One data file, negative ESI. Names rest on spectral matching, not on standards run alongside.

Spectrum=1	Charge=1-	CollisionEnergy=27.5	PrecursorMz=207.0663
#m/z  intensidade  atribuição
121.030  2  C7H5O2- loss of C4H6O2
149.024  4  C8H5O3- loss of C3H6O
177.019  83  C9H5O4- loss of C2H6
192.043  100  C10H8O4-•
207.066  19  precursor
Call: [M-H]-, C11H12O4, c1(C=CC=O)cc(OC)c(O)c(OC)c1, Sinapaldehyde [level 2]. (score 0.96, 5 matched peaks).

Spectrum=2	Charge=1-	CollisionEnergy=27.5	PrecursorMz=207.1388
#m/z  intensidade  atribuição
71.014  8  C3H3O2-
83.050  5  C5H7O-
84.022  97
85.029  4
87.045  7  C4H7O2-
109.065  3
143.086  3
151.113  8  C10H15O- loss of C3H4O
171.117  2
177.129  4  C12H17O- loss of CH2O
179.144  21  C12H19O- loss of CO
185.023  2
189.128  21  C13H17O- loss of H2O
207.139  100  precursor
Call: Composition C13H19O2-; not identified further.

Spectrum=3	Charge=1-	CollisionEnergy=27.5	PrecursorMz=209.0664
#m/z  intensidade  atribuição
57.035  27  C3H5O-
59.014  21  C2H3O2-
71.014  8  C3H3O2-
83.014  4
85.029  100  C4H5O2-
87.009  27  C3H3O3-
89.024  7  C3H5O3-
99.008  7  C4H3O3-
101.024  3
111.009  6  C5H3O3- loss of C2H10O4
129.019  45  C5H5O4- loss of C2H8O3
141.019  6  C6H5O4- loss of CH8O3
159.030  12  C6H7O5- loss of CH6O2
209.067  87  precursor
Call: C7H13O7-; most likely C7H14O7 as [M-H]-. No structure assigned.
Structure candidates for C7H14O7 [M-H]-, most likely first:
- 12% 2,4,5,6-tetrahydroxy-3-methoxyhexanoic acid, COC(C(O)C(=O)O)C(O)C(O)CO (in silico)
- 3% COC(CO)C(O)C(O)C(O)C(=O)O (in silico)
- 85% other

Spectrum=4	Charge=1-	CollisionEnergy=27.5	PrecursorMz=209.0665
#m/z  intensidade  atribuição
57.034  24  C3H5O-
59.014  17  C2H3O2-
71.014  9  C3H3O2-
73.029  5  C3H5O2-
83.014  2
85.029  100  C4H5O2-
87.009  27  C3H3O3-
89.024  7  C3H5O3-
99.009  7  C4H3O3-
111.008  9  C5H3O3- loss of C2H10O4
121.029  9
129.019  44  C5H5O4- loss of C2H8O3
141.019  5  C6H5O4- loss of CH8O3
159.029  8  C6H7O5- loss of CH6O2
209.067  88  precursor
Call: C7H13O7-; most likely C7H14O7 as [M-H]-. No structure assigned.
Structure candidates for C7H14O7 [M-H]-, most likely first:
- 12% 2,4,5,6-tetrahydroxy-3-methoxyhexanoic acid, COC(C(O)C(=O)O)C(O)C(O)CO (in silico)
- 3% COC(CO)C(O)C(O)C(O)C(=O)O (in silico)
- 85% other

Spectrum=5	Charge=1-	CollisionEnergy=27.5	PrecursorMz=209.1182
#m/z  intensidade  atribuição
57.035  3  C3H5O-
59.014  13  C2H3O2-
71.014  17  C3H3O2-
83.014  9  C4H3O2-
83.050  3  C5H7O-
97.065  3  C6H9O-
120.022  3
121.029  51  C7H5O2- loss of C5H12O
125.097  13  C8H13O- loss of C4H4O2
147.118  2  C11H15- loss of CH2O3
151.112  17  C10H15O- loss of C2H2O2
153.129  2  C10H17O- loss of C2O2
163.113  13  C11H15O- loss of CH2O2
164.941  10
165.128  19  C11H17O- loss of CO2
181.123  48  C11H17O2- loss of CO
191.108  21  C12H15O2- loss of H2O
209.118  100  precursor
Call: Composition C12H17O3-; not identified further.

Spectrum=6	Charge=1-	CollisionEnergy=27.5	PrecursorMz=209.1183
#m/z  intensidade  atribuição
59.014  100  C2H3O2- acetate or sugar cross-ring ion
97.066  5  C6H9O-
109.066  5  C7H9O-
121.029  9
165.128  7  C11H17O- loss of CO2
209.118  14  precursor
Call: Level 2: Jasmonic acid | C12H18O3 | [M-H]- | CCC=CCC1C(=O)CCC1CC(=O)O. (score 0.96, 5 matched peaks).

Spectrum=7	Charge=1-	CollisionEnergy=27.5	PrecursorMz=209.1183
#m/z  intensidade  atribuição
59.014  56  C2H3O2-
69.035  5  C4H5O-
71.014  2
93.071  4  C7H9-
119.087  24  C9H11- loss of C3H6O3
120.021  3
121.029  100  C7H5O2- loss of C5H12O
133.101  2
135.118  21  C10H15- loss of C2H2O3
147.118  37  C11H15- loss of CH2O3
164.941  3
165.092  7  C10H13O2- loss of C2H4O
165.128  10  C11H17O- loss of CO2
173.097  2
179.108  19  C11H15O2- loss of CH2O
191.108  16  C12H15O2- loss of H2O
209.118  36  precursor
Call: Composition C12H17O3-; not identified further.

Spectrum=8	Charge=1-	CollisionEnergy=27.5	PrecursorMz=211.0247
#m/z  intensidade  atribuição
108.022  39  C6H4O2-•
123.045  15  C7H7O2- loss of C2O4
152.011  100  C7H4O4-•
167.035  15  C8H7O4- loss of CO2
196.001  9
211.025  43  precursor
Call: C9H7O6-; most likely C9H8O6 as [M-H]-. No structure assigned.
Structure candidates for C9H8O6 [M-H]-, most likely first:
- 25% 5-Carboxyvanillic acid, COc1cc(C(=O)O)cc(C(=O)O)c1O
- 75% other

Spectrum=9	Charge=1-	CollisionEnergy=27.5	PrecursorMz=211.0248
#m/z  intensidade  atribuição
79.055  14  C6H7-
81.034  11  C5H5O-
108.022  4
123.045  98  C7H7O2- loss of C2O4
148.017  5
152.011  13  C7H4O4-•
153.056  7
163.040  8
166.911  2
167.035  100  C8H7O4- loss of CO2
181.050  11
211.025  16  precursor
Call: C9H7O6-; most likely C9H8O6 as [M-H]-. No structure assigned. Class: Benzene and substituted derivatives.
Structure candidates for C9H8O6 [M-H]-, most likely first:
- 35% 4-(carboxymethyl)-2,5-dihydroxybenzoic acid, O=C(O)Cc1cc(O)c(C(=O)O)cc1O
- 6% O=C(O)C(C(=O)O)c1ccc(O)c(O)c1 (in silico)
- 5% 2-(carboxymethyl)-4,5-dihydroxybenzoic acid, O=C(O)Cc1cc(O)c(O)cc1C(=O)O
- 54% other

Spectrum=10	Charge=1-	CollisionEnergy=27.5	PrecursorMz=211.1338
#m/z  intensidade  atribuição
59.014  11  C2H3O2-
166.910  4
166.937  4
181.123  14  C11H17O2- loss of CH2O
183.139  6  C11H19O2- loss of CO
193.123  26  C12H17O2- loss of H2O
207.869  3
211.134  100  precursor
Call: Composition C12H19O3-; not identified further.

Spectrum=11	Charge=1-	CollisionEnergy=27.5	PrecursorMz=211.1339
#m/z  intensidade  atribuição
59.014  3  C2H3O2-
67.035  1
132.050  1
146.835  1
166.910  3
167.107  1
167.145  3  C11H19O- loss of CO2
183.139  14  C11H19O2- loss of CO
193.123  4  C12H17O2- loss of H2O
211.134  100  precursor
Call: Composition C12H19O3-; not identified further.

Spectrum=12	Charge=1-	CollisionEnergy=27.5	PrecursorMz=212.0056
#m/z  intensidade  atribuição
104.054  3
116.072  3
132.049  100  C5H10NOS- loss of SO3
148.044  4
152.039  5  C4H10NO3S- loss of COS
212.005  4  precursor
Call: Level 4: C5H11NO4S2 | [M-H]-.

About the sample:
Organism listed for the study: Selaginella moellendorffii
Instrument: Q Exactive
Project: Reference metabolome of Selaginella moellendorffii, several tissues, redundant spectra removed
